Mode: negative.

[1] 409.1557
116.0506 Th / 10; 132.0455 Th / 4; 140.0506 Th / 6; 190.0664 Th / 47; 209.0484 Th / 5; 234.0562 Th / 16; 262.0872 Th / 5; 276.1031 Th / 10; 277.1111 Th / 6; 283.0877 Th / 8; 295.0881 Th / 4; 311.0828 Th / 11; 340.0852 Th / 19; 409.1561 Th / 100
The ion is C26H21N2O3-. (p = 0.98).
Annotated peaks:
  116.0506 C8H6N-
  132.0455 C8H6NO-
  140.0506 C10H6N-
  190.0664 C14H8N-
  234.0562 C15H8NO2- loss of C11H13NO
  262.0872 C17H12NO2- loss of C9H9NO
  276.1031 C18H14NO2- loss of C8H7NO
  277.1111 C18H15NO2-•
  283.0877 C19H11N2O- loss of C7H10O2
  295.0881 C20H11N2O- loss of C6H10O2
  311.0828 C20H11N2O2- loss of C6H10O
  340.0852 C21H12N2O3-•
  409.1561 precursor

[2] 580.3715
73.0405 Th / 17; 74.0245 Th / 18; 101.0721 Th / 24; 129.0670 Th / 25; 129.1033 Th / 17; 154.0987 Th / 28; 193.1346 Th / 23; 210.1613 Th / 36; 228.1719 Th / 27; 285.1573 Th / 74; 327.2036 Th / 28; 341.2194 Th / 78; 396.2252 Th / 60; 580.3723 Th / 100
Likely formula C29H51N5O7 ([M-H]-, ion C29H50N5O7-). Class: Peptidomimetics. (p = 0.95).
Annotated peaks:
  73.0405 C2H5N2O-
  74.0245 C2H4NO2-
  101.0721 C4H9N2O-
  129.0670 C5H9N2O2-
  129.1033 C6H13N2O-
  154.0987 C7H12N3O-
  193.1346 C11H17N2O-
  210.1613 C11H20N3O-
  228.1719 C11H22N3O2-
  285.1573 C12H21N4O4-
  327.2036 C15H27N4O4-
  341.2194 C16H29N4O4-
  396.2252 C18H30N5O5- loss of C11H20O2
  580.3723 precursor

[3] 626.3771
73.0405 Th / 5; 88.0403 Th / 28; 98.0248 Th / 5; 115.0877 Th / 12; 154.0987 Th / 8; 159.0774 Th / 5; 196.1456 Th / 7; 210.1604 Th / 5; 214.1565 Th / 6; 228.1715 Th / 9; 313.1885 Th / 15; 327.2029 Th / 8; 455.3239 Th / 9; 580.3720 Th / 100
The ion is C30H52N5O9-. Class: Peptidomimetics. (p = 0.99).
Annotated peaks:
  73.0405 C2H5N2O-
  88.0403 C3H6NO2-
  98.0248 C4H4NO2-
  115.0877 C5H11N2O-
  154.0987 C7H12N3O-
  159.0774 C6H11N2O3-
  196.1456 C10H18N3O-
  210.1604 C11H20N3O-
  214.1565 C10H20N3O2-
  228.1715 C11H22N3O2-
  313.1885 C14H25N4O4-
  327.2029 C14H31O8-
  580.3720 C29H50N5O7- loss of CH2O2

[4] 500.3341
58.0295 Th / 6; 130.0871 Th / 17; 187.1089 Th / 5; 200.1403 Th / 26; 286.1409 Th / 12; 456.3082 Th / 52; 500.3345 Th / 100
Likely formula C25H47N3O7 ([M-H]-, ion C25H46N3O7-). Class: Polypeptides. (p = 0.99).
Annotated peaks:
  58.0295 C2H4NO-
  130.0871 C6H12NO2-
  187.1089 C8H15N2O3-
  200.1403 C9H18N3O2-
  286.1409 C12H20N3O5-
  456.3082 C23H42N3O6- loss of C2H4O
  500.3345 precursor

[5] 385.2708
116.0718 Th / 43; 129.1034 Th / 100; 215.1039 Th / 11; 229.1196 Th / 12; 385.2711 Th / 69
Likely formula C20H38N2O5 ([M-H]-, ion C20H37N2O5-). (p = 0.98).
Annotated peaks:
  116.0718 C5H10NO2-
  129.1034 C6H13N2O-
  215.1039 C9H15N2O4- loss of C11H22O
  229.1196 C10H17N2O4- loss of C10H20O
  385.2711 precursor
Chance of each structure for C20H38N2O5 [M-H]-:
  CCCCCCCCCCC(O)CC(=O)NCC(=O)NC(C(=O)O)C(C)C (in silico) 0.16
  CCCCCCCCCC(O)CC(=O)NC(C)C(=O)NC(C(=O)O)C(C)C (in silico) 0.05
  none of these 0.79

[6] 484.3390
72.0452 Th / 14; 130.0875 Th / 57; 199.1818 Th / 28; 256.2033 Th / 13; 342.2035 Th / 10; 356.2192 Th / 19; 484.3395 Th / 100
Likely formula C25H47N3O6 ([M-H]-, ion C25H46N3O6-). (p = 0.94).
Annotated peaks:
  72.0452 C3H6NO-
  130.0875 C6H12NO2-
  199.1818 C11H23N2O-
  256.2033 C13H26N3O2-
  342.2035 C16H28N3O5- loss of C9H18O
  356.2192 C17H30N3O5- loss of C8H16O
  484.3395 precursor

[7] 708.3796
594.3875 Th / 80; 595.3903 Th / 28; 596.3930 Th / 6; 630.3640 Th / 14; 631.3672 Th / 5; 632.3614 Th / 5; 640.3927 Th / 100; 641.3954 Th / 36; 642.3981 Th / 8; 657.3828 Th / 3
The ion is C32H55N5NaO11-. This ion alone may not settle the call. (p = 0.93).
Annotated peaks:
  594.3875 C30H52N5O7- loss of C2H3NaO4
  640.3927 C31H54N5O9- loss of CHNaO2

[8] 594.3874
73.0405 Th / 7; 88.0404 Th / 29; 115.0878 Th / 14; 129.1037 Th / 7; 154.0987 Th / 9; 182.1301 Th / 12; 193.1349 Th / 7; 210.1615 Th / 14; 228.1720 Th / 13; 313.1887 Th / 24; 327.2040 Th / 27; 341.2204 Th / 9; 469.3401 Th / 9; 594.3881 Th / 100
Likely formula C30H53N5O7 ([M-H]-, ion C30H52N5O7-). Class: Peptidomimetics. (p = 0.98).
Annotated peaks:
  73.0405 C2H5N2O-
  88.0404 C3H6NO2-
  115.0878 C5H11N2O-
  129.1037 C6H13N2O-
  154.0987 C7H12N3O-
  182.1301 C9H16N3O-
  193.1349 C11H17N2O-
  210.1615 C11H20N3O-
  228.1720 C11H22N3O2-
  313.1887 C14H25N4O4-
  327.2040 C15H27N4O4-
  341.2204 C16H29N4O4-
  469.3401 C24H45N4O5- loss of C6H7NO2
  594.3881 precursor
Chance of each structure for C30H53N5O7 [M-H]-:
  emericellamide C, CCCCCCCC1OC(=O)C(C)NC(=O)C(C)NC(=O)C(CC(C)C)NC(=O)C(C(C)C)NC(=O)CNC(=O)C1C 0.05
  emericellamide D, CCCCCCC(C)C1CC(=O)NCC(=O)NC(C(C)C)C(=O)NC(CC(C)C)C(=O)NC(C)C(=O)NC(C)C(=O)O1 0.03
  CCCCCCCCC1CC(=O)NCC(=O)NC(C(C)C)C(=O)NC(CC(C)C)C(=O)NC(C)C(=O)NC(C)C(=O)O1 (in silico) 0.03
  none of these 0.89

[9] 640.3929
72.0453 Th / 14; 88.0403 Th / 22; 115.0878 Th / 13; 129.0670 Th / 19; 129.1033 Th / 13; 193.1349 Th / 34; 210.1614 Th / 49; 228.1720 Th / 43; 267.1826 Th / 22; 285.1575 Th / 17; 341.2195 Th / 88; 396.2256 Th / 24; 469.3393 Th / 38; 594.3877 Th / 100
The ion is C31H54N5O9-. Class: Peptidomimetics. (p = 1.00).
Annotated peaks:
  72.0453 C3H6NO-
  88.0403 C3H6NO2-
  115.0878 C5H11N2O-
  129.0670 C5H9N2O2-
  129.1033 C6H13N2O-
  193.1349 C11H17N2O-
  210.1614 C11H20N3O-
  228.1720 C11H22N3O2-
  267.1826 C13H23N4O2-
  285.1575 C12H21N4O4-
  341.2195 C16H29N4O4-
  396.2256 C18H30N5O5-
  594.3877 C30H52N5O7- loss of CH2O2

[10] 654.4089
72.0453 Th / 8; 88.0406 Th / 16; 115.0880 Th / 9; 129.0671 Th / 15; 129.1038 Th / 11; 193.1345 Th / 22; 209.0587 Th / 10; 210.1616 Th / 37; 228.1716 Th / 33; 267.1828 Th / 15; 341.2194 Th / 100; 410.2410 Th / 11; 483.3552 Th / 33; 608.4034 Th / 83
The ion is C32H56N5O9-. Class: Peptidomimetics. (p = 1.00).
Annotated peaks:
  72.0453 C3H6NO-
  88.0406 C3H6NO2-
  115.0880 C5H11N2O-
  129.0671 C5H9N2O2-
  129.1038 C6H13N2O-
  193.1345 C11H17N2O-
  209.0587 C12H7N3O-•
  210.1616 C11H20N3O-
  228.1716 C11H22N3O2-
  267.1828 C13H23N4O2-
  341.2194 C16H29N4O4-
  608.4034 C31H54N5O7- loss of CH2O2

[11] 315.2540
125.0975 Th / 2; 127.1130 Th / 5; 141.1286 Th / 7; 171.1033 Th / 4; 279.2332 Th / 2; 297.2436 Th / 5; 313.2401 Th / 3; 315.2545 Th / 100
The ion is C18H35O4-. Class: Fatty Acyls. Possibly formed in the source. (p = 1.00).
Annotated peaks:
  125.0975 C8H13O- loss of C10H22O3
  127.1130 C8H15O- loss of C10H20O3
  141.1286 C9H17O- loss of C9H18O3
  171.1033 C9H15O3- loss of C9H20O
  279.2332 C18H31O2- loss of 2 H2O
  297.2436 C18H33O3- loss of H2O
  315.2545 precursor

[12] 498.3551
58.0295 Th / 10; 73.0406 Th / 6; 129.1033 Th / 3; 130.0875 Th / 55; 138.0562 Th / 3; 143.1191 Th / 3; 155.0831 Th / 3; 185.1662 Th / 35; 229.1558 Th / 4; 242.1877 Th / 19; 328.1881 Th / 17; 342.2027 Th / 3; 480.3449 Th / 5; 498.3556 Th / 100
The ion is C26H48N3O6-. (p = 0.99).
Annotated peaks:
  58.0295 C2H4NO-
  73.0406 C2H5N2O-
  129.1033 C6H13N2O-
  130.0875 C6H12NO2-
  138.0562 C7H8NO2-
  143.1191 C7H15N2O-
  155.0831 C7H11N2O2-
  185.1662 C10H21N2O-
  229.1558 C11H21N2O3-
  242.1877 C12H24N3O2-
  328.1881 C15H26N3O5- loss of C11H22O
  342.2027 C16H28N3O5- loss of C10H20O
  480.3449 C26H46N3O5- loss of H2O
  498.3556 precursor
